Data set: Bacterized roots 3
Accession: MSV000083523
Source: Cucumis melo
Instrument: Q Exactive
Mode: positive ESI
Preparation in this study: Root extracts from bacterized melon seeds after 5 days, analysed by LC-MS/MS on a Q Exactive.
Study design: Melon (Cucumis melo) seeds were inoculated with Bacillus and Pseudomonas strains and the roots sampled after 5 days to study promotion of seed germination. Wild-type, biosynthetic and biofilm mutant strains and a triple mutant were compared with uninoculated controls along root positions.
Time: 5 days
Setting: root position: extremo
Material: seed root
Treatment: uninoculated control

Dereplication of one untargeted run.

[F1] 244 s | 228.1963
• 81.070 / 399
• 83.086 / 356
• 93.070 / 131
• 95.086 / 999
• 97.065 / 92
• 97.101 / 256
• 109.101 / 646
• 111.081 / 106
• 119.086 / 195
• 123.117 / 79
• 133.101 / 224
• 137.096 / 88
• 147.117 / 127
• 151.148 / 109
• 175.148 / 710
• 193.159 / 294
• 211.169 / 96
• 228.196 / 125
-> Composition C13H26NO2+; not identified further. Likely class: Fatty Acyls. Estimated probability 1.00.
Peak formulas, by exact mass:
81.070 C6H9+
83.086 C6H11+
93.070 C7H9+
95.086 C7H11+
97.065 C6H9O+
97.101 C7H13+
109.101 C8H13+
111.081 C7H11O+
119.086 C9H11+
123.117 C9H15+
133.101 C10H13+ (C3H13NO2 lost)
147.117 C11H15+ (C2H11NO2 lost)
151.148 C11H19+ (C2H7NO2 lost)
175.148 C13H19+ (2 H2O + NH3 lost)
193.159 C13H21O+ (H2O + NH3 lost)
211.169 C13H23O2+ (NH3 lost)
228.196 precursor

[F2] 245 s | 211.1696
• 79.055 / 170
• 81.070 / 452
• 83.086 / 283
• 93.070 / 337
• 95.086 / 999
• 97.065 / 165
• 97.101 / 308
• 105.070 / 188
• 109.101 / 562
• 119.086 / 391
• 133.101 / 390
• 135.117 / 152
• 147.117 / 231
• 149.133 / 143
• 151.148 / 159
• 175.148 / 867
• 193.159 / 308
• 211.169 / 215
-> Composition C13H23O2+; not identified further. Estimated probability 1.00.
Peak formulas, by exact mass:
79.055 C6H7+
81.070 C6H9+
83.086 C6H11+
93.070 C7H9+
95.086 C7H11+
97.065 C6H9O+
97.101 C7H13+
105.070 C8H9+
109.101 C8H13+
133.101 C10H13+ (C3H10O2 lost)
135.117 C10H15+ (C3H8O2 lost)
147.117 C11H15+ (C2H8O2 lost)
149.133 C11H17+ (C2H6O2 lost)
151.148 C11H19+ (C2H4O2 lost)
175.148 C13H19+ (2 H2O lost)
193.159 C13H21O+ (H2O lost)
211.169 precursor

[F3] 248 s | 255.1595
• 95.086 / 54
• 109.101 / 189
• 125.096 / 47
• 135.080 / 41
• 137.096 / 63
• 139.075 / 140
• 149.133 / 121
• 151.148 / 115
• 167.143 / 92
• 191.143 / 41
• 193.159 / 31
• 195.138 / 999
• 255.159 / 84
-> Composition C14H23O4+; not identified further. Estimated probability 0.99.
Peak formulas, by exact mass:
95.086 C7H11+
109.101 C8H13+
125.096 C8H13O+
135.080 C9H11O+
137.096 C9H13O+
139.075 C8H11O2+
149.133 C11H17+
151.148 C11H19+
167.143 C11H19O+ (C3H4O3 lost)
191.143 C13H19O+ (CH2O2 + H2O lost)
195.138 C12H19O2+ (C2H4O2 lost)
255.159 precursor

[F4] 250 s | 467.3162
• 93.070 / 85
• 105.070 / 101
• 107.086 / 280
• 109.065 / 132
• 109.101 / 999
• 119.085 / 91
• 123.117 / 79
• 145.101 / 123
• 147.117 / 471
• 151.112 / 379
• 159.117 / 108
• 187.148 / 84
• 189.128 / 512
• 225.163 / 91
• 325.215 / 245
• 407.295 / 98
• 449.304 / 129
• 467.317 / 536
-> Composition C30H43O4+; not identified further. Estimated probability 0.98.
Peak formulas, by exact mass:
93.070 C7H9+
105.070 C8H9+
107.086 C8H11+
109.065 C7H9O+
109.101 C8H13+
119.085 C9H11+
123.117 C9H15+
145.101 C11H13+
147.117 C11H15+
151.112 C10H15O+
159.117 C12H15+
187.148 C14H19+
189.128 C13H17O+
225.163 C17H21+
325.215 C22H29O2+
407.295 C28H39O2+ (C2H4O2 lost)
449.304 C30H41O3+ (H2O lost)
467.317 precursor

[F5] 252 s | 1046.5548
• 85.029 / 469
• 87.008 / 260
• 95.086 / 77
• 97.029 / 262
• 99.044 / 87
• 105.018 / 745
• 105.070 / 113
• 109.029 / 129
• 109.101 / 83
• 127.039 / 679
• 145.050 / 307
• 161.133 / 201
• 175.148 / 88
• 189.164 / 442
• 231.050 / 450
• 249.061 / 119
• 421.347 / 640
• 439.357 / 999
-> Ion C51H84NO21+, likely [M+NH4]+ of C51H80O21; structure open. Estimated probability 0.98.
Peak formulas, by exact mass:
85.029 C4H5O2+
87.008 C3H3O3+
95.086 C7H11+
97.029 C5H5O2+
99.044 C5H7O2+
105.018 C3H5O4+
105.070 C8H9+
109.029 C6H5O2+
109.101 C8H13+
127.039 C6H7O3+
145.050 C6H9O4+
161.133 C12H17+
175.148 C13H19+
189.164 C14H21+
231.050 C9H11O7+
249.061 C9H13O8+
421.347 C30H45O+
439.357 C30H47O2+

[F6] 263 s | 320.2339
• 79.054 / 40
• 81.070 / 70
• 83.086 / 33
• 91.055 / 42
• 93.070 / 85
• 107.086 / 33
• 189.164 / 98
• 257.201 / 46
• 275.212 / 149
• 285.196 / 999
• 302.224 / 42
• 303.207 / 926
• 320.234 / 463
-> Composition C18H30N3O2+; not identified further. Estimated probability 0.99.
Peak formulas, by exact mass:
79.054 C6H7+
81.070 C6H9+
91.055 C7H7+
93.070 C7H9+
189.164 C14H21+
257.201 C17H25N2+ (CH5NO2 lost)
275.212 C17H27N2O+ (CH3NO lost)
285.196 C18H25N2O+ (H2O + NH3 lost)
302.224 C18H28N3O+ (H2O lost)
303.207 C18H27N2O2+ (NH3 lost)
320.234 precursor

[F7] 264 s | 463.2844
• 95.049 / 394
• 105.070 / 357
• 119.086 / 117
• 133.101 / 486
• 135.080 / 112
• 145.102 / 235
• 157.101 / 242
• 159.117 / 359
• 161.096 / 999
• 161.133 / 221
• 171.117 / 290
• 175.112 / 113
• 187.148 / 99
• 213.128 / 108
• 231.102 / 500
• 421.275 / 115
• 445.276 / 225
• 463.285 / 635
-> Composition C30H39O4+; not identified further. Estimated probability 0.90.
Peak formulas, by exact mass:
95.049 C6H7O+
105.070 C8H9+
119.086 C9H11+
133.101 C10H13+
135.080 C9H11O+
145.102 C11H13+
157.101 C12H13+
159.117 C12H15+
161.096 C11H13O+
161.133 C12H17+
171.117 C13H15+
175.112 C12H15O+
187.148 C14H19+
213.128 C15H17O+
231.102 C14H15O3+
421.275 C28H37O3+ (C2H2O lost)
463.285 precursor

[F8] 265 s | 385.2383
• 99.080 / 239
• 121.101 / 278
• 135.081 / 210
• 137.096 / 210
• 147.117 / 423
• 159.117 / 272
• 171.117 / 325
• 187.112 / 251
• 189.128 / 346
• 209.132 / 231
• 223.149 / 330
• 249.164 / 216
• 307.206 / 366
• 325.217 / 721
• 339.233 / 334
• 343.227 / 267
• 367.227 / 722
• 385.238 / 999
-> Ion formula probably C24H33O4+. Estimated probability 0.79.
Peak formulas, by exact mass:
99.080 C6H11O+
121.101 C9H13+
135.081 C9H11O+
137.096 C9H13O+
147.117 C11H15+
159.117 C12H15+
171.117 C13H15+
187.112 C13H15O+
189.128 C13H17O+
209.132 C16H17+
223.149 C17H19+
249.164 C19H21+
307.206 C22H27O+ (C2H6O3 lost)
325.217 C22H29O2+ (C2H4O2 lost)
339.233 C23H31O2+ (CH2O2 lost)
343.227 C22H31O3+ (C2H2O lost)
367.227 C24H31O3+ (H2O lost)
385.238 precursor

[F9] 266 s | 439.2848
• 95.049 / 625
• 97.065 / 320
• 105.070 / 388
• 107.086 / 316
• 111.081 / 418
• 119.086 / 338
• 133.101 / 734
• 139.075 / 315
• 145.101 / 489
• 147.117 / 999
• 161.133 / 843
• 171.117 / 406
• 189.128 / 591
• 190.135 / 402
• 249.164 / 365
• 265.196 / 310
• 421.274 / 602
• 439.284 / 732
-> Composition C28H39O4+; not identified further. Estimated probability 0.98.
Peak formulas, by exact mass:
95.049 C6H7O+
97.065 C6H9O+
105.070 C8H9+
107.086 C8H11+
111.081 C7H11O+
119.086 C9H11+
133.101 C10H13+
139.075 C8H11O2+
145.101 C11H13+
147.117 C11H15+
161.133 C12H17+
171.117 C13H15+
189.128 C13H17O+
190.135 C13H18O+•
249.164 C19H21+
265.196 C20H25+
421.274 C28H37O3+ (H2O lost)
439.284 precursor

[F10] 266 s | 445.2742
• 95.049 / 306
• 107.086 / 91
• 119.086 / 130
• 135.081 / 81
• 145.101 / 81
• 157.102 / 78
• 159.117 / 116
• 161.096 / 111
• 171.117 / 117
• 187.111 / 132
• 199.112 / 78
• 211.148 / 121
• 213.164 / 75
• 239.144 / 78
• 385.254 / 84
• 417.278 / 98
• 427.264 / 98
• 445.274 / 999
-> Ion formula probably C30H37O3+. This ion alone may not settle the call. Estimated probability 0.87.
Peak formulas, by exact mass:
95.049 C6H7O+
107.086 C8H11+
119.086 C9H11+
135.081 C9H11O+
145.101 C11H13+
157.102 C12H13+
159.117 C12H15+
161.096 C11H13O+
171.117 C13H15+
187.111 C13H15O+
199.112 C14H15O+
211.148 C16H19+
213.164 C16H21+
239.144 C17H19O+
385.254 C28H33O+ (C2H4O2 lost)
417.278 C29H37O2+ (CO lost)
427.264 C30H35O2+ (H2O lost)
445.274 precursor

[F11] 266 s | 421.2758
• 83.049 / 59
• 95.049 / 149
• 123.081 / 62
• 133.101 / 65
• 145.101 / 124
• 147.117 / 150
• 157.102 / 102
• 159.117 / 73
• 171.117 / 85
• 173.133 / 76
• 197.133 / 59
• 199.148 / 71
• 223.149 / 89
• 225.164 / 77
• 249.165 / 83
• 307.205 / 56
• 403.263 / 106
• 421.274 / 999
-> Composition C28H37O3+; not identified further. Estimated probability 0.99.
Peak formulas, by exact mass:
83.049 C5H7O+
95.049 C6H7O+
123.081 C8H11O+
133.101 C10H13+
145.101 C11H13+
147.117 C11H15+
157.102 C12H13+
159.117 C12H15+
171.117 C13H15+
173.133 C13H17+
197.133 C15H17+
199.148 C15H19+
223.149 C17H19+
225.164 C17H21+
249.165 C19H21+
307.205 C22H27O+
403.263 C28H35O2+ (H2O lost)
421.274 precursor

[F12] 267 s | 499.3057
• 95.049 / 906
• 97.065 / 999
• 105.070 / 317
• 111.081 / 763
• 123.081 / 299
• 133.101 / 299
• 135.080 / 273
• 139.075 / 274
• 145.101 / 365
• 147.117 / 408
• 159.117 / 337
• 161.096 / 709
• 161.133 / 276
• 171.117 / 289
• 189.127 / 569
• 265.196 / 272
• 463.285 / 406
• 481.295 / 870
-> Composition C30H43O6+; not identified further. Likely class: Steroids and steroid derivatives. Estimated probability 1.00.
Peak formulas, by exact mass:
95.049 C6H7O+
97.065 C6H9O+
105.070 C8H9+
111.081 C7H11O+
123.081 C8H11O+
133.101 C10H13+
135.080 C9H11O+
139.075 C8H11O2+
145.101 C11H13+
147.117 C11H15+
159.117 C12H15+
161.096 C11H13O+
161.133 C12H17+
171.117 C13H15+
189.127 C13H17O+
265.196 C20H25+
463.285 C30H39O4+ (2 H2O lost)
481.295 C30H41O5+ (H2O lost)

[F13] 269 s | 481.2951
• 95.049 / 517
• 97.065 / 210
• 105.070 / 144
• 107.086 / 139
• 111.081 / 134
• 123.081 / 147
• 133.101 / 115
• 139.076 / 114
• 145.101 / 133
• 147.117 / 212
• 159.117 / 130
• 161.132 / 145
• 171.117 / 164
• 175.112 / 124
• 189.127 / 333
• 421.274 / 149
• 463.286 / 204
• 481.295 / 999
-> Composition C30H41O5+; not identified further. Possibly formed in the source. Estimated probability 1.00.
Peak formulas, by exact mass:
95.049 C6H7O+
97.065 C6H9O+
105.070 C8H9+
107.086 C8H11+
111.081 C7H11O+
123.081 C8H11O+
133.101 C10H13+
139.076 C8H11O2+
145.101 C11H13+
147.117 C11H15+
159.117 C12H15+
161.132 C12H17+
171.117 C13H15+
175.112 C12H15O+
189.127 C13H17O+
421.274 C28H37O3+ (C2H4O2 lost)
463.286 C30H39O4+ (H2O lost)
481.295 precursor

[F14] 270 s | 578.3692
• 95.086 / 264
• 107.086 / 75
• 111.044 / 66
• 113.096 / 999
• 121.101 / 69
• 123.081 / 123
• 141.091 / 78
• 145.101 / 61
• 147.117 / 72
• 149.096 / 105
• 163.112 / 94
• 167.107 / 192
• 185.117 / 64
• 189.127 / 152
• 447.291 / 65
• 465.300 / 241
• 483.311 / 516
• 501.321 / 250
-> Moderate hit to Dihydrocucurbitacin b, CC(=O)OC(C)(C)CCC(=O)C(C)(O)C1C(O)CC2(C)C3CC=C4C(CC(O)C(=O)C4(C)C)C3(C)C(=O)CC12C; C32H48O8 as [M+NH4]+. The formula is firmer than the structure.
Peak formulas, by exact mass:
95.086 C7H11+
107.086 C8H11+
111.044 C6H7O2+
113.096 C7H13O+
121.101 C9H13+
123.081 C8H11O+
141.091 C8H13O2+
145.101 C11H13+
147.117 C11H15+
149.096 C10H13O+
163.112 C11H15O+
167.107 C10H15O2+
185.117 C10H17O3+
189.127 C13H17O+
447.291 C30H39O3+
465.300 C30H41O4+
483.311 C30H43O5+ (C2H9NO3 lost)
501.321 C30H45O6+ (C2H7NO2 lost)

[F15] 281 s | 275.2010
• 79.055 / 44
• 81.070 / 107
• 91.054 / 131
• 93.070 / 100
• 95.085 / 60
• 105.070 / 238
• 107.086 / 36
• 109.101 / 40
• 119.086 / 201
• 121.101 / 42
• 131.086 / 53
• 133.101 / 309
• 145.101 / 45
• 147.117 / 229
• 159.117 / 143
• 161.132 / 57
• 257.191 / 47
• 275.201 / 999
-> Composition C18H27O2+; not identified further. Estimated probability 1.00.
Peak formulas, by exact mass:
79.055 C6H7+
81.070 C6H9+
91.054 C7H7+
93.070 C7H9+
95.085 C7H11+
105.070 C8H9+
107.086 C8H11+
109.101 C8H13+
119.086 C9H11+
121.101 C9H13+
131.086 C10H11+
133.101 C10H13+
145.101 C11H13+
147.117 C11H15+
159.117 C12H15+
161.132 C12H17+
257.191 C18H25O+ (H2O lost)
275.201 precursor

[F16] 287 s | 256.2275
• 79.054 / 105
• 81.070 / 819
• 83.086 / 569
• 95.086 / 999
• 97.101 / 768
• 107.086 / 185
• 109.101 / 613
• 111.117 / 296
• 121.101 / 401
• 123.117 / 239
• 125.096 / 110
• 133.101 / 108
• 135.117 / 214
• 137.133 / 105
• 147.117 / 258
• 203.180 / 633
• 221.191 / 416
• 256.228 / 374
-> Composition C15H30NO2+; not identified further. Estimated probability 0.99.
Peak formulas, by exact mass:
79.054 C6H7+
81.070 C6H9+
83.086 C6H11+
95.086 C7H11+
97.101 C7H13+
107.086 C8H11+
109.101 C8H13+
111.117 C8H15+
121.101 C9H13+
123.117 C9H15+
125.096 C8H13O+
133.101 C10H13+
135.117 C10H15+
137.133 C10H17+
203.180 C15H23+ (2 H2O + NH3 lost)
221.191 C15H25O+ (H2O + NH3 lost)
256.228 precursor

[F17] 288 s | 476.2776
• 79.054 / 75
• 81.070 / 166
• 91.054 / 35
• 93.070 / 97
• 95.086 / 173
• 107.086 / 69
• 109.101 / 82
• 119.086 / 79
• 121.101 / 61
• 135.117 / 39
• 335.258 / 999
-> Fragments are those of a lysophosphatidylethanolamine. Mass fits LPE 18:3, C23H42NO7P, as [M+H]+.
Peak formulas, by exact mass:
79.054 C6H7+
81.070 C6H9+
93.070 C7H9+
95.086 C7H11+
107.086 C8H11+
109.101 C8H13+
119.086 C9H11+
121.101 C9H13+
335.258 C21H35O3+

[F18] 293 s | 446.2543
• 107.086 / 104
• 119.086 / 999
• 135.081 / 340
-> Composition C25H36NO6+; not identified further. Estimated probability 1.00.
Peak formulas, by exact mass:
107.086 C8H11+
119.086 C9H11+
135.081 C9H11O+

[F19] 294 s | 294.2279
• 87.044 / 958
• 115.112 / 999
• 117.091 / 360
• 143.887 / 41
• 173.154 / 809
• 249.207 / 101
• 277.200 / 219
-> Ion C14H32NO5+, likely [M+NH4]+ of C14H28O5; structure open. Estimated probability 0.98.
Peak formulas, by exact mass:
87.044 C4H7O2+
115.112 C7H15O+
117.091 C6H13O2+
173.154 C10H21O2+
249.207 C13H29O4+ (CH3NO lost)
277.200 C14H29O5+ (NH3 lost)
Ranked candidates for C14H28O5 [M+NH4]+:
2-[2-(2-butoxypropoxy)propoxy]propyl formate, CCCCOC(C)COC(C)COC(C)COC=O, p=0.09
CCCCOCC(C)OCC(C)OCC(C)OC=O (in silico), p=0.07
CCCCOCCCOCCCOCCCOC=O (in silico), p=0.03
2-[2-(2-butan-2-yloxypropoxy)propoxy]propyl formate, CCC(C)OC(C)COC(C)COC(C)COC=O, p=0.03
none of these, p=0.78

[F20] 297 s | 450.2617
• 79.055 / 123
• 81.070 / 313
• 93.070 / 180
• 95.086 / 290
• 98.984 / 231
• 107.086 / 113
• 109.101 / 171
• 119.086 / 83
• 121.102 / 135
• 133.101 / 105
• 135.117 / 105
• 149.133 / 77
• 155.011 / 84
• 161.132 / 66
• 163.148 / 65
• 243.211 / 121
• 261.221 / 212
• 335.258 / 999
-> Composition C21H41NO7P+; not identified further. Estimated probability 0.99.
Peak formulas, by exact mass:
79.055 C6H7+
81.070 C6H9+
93.070 C7H9+
95.086 C7H11+
98.984 H4O4P+
107.086 C8H11+
109.101 C8H13+
119.086 C9H11+
121.102 C9H13+
133.101 C10H13+
135.117 C10H15+
149.133 C11H17+
155.011 C3H8O5P+
161.132 C12H17+
163.148 C12H19+
243.211 C18H27+
261.221 C18H29O+

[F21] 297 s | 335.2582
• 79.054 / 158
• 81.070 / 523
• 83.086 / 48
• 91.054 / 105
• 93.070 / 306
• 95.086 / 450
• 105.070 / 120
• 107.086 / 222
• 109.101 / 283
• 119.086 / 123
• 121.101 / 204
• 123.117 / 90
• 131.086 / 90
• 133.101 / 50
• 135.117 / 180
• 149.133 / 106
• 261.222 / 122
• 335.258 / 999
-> Composition C21H35O3+; not identified further. Estimated probability 1.00.
Peak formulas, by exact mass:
79.054 C6H7+
81.070 C6H9+
83.086 C6H11+
91.054 C7H7+
93.070 C7H9+
95.086 C7H11+
105.070 C8H9+
107.086 C8H11+
109.101 C8H13+
119.086 C9H11+
121.101 C9H13+
123.117 C9H15+
131.086 C10H11+
133.101 C10H13+
135.117 C10H15+
149.133 C11H17+
261.222 C18H29O+ (C3H6O2 lost)
335.258 precursor

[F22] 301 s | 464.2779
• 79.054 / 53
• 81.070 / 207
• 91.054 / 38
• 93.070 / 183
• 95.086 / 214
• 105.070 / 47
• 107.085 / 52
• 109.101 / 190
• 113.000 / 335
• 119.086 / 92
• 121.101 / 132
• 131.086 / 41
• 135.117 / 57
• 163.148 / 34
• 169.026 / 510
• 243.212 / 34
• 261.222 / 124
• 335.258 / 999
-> Ion C22H43NO7P+, likely [M+NH4]+ of C22H39O7P; structure open. Estimated probability 0.97.
Peak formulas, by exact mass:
79.054 C6H7+
81.070 C6H9+
93.070 C7H9+
95.086 C7H11+
105.070 C8H9+
107.085 C8H11+
109.101 C8H13+
113.000 CH6O4P+
119.086 C9H11+
121.101 C9H13+
131.086 C10H11+
135.117 C10H15+
169.026 C4H10O5P+
261.222 C18H29O+
335.258 C21H35O3+
Ranked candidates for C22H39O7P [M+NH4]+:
CCC=CCC=CCC=CCCCCCCCC(=O)OCC(O)COP(=O)(O)OC (in silico), p=0.16
CCC=CCC=CCC=CCCCCCCCC(=O)OC(CO)COP(=O)(O)OC (in silico), p=0.03
none of these, p=0.81

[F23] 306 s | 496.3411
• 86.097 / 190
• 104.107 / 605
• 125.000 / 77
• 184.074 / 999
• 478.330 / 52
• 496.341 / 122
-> LPC 16:0, C24H50NO7P, [M+H]+; lysophosphatidylcholine by its class-specific fragments.
Peak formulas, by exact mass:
86.097 C5H12N+
104.107 C5H14NO+
125.000 C2H6O4P+
184.074 C5H15NO4P+
478.330 C24H49NO6P+ (H2O lost)
496.341 precursor

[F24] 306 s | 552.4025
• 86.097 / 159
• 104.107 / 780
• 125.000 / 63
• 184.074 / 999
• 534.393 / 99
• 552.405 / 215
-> Level 3: LPC 20:0 | C28H58NO7P | [M+H]+.
Peak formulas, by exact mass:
86.097 C5H12N+
104.107 C5H14NO+
125.000 C2H6O4P+
184.074 C5H15NO4P+
534.393 C28H57NO6P+ (H2O lost)
552.405 precursor

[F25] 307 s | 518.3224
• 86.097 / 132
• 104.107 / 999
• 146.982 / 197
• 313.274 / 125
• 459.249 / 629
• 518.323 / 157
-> [M+Na]+ of LPC 16:0, C24H50NO7P; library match, given at the level the spectrum supports. Branching and the place of the chain on the backbone are not determined.
Peak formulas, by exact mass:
86.097 C5H12N+
104.107 C5H14NO+
146.982 C2H5NaO4P+
313.274 C19H37O3+
459.249 C21H41NaO7P+ (C3H9N lost)
518.323 precursor

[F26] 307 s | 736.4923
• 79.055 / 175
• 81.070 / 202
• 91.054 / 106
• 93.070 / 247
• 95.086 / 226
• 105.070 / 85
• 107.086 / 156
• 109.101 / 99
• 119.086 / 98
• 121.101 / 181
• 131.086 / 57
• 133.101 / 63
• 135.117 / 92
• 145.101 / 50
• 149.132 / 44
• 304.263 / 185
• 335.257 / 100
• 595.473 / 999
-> Fragments are those of a phosphatidylethanolamine. Mass fits PE 36:6, C41H70NO8P, as [M+H]+. Only the total of carbons and double bonds is known.
Peak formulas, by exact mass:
79.055 C6H7+
81.070 C6H9+
91.054 C7H7+
93.070 C7H9+
95.086 C7H11+
105.070 C8H9+
107.086 C8H11+
109.101 C8H13+
119.086 C9H11+
121.101 C9H13+
131.086 C10H11+
133.101 C10H13+
135.117 C10H15+
145.101 C11H13+
149.132 C11H17+
304.263 C20H34NO+
335.257 C21H35O3+
595.473 C39H63O4+

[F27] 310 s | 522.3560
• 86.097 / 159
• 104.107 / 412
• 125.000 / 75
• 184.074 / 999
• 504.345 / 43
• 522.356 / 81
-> Lipid: LPC 18:1 (C26H52NO7P, [M+H]+).
Peak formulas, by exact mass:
86.097 C5H12N+
104.107 C5H14NO+
125.000 C2H6O4P+
184.074 C5H15NO4P+
504.345 C26H51NO6P+ (H2O lost)
522.356 precursor

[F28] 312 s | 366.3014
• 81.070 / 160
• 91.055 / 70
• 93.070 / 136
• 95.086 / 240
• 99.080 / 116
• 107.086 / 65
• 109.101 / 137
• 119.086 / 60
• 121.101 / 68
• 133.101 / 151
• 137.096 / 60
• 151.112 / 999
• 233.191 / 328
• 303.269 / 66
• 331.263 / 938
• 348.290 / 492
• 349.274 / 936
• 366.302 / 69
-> Composition C22H40NO3+; not identified further. Estimated probability 0.99.
Peak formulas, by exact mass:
81.070 C6H9+
91.055 C7H7+
93.070 C7H9+
95.086 C7H11+
99.080 C6H11O+
107.086 C8H11+
109.101 C8H13+
119.086 C9H11+
121.101 C9H13+
133.101 C10H13+
137.096 C9H13O+
151.112 C10H15O+
233.191 C16H25O+
303.269 C21H35O+ (CH5NO2 lost)
331.263 C22H35O2+ (H2O + NH3 lost)
348.290 C22H38NO2+ (H2O lost)
349.274 C22H37O3+ (NH3 lost)
366.302 precursor

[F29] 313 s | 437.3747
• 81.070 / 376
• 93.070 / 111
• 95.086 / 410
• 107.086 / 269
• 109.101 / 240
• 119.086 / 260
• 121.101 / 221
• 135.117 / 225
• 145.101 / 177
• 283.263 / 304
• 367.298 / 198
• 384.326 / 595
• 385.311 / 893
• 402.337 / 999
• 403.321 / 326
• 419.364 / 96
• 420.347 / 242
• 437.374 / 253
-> C26H49N2O3+ fits the precursor and fragments; [M+H]+ of C26H48N2O3. Structure not assigned.
Peak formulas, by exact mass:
81.070 C6H9+
93.070 C7H9+
95.086 C7H11+
107.086 C8H11+
109.101 C8H13+
119.086 C9H11+
121.101 C9H13+
135.117 C10H15+
145.101 C11H13+
283.263 C18H35O2+
384.326 C26H42NO+ (2 H2O + NH3 lost)
402.337 C26H44NO2+ (H2O + NH3 lost)
419.364 C26H47N2O2+ (H2O lost)
420.347 C26H46NO3+ (NH3 lost)
437.374 precursor
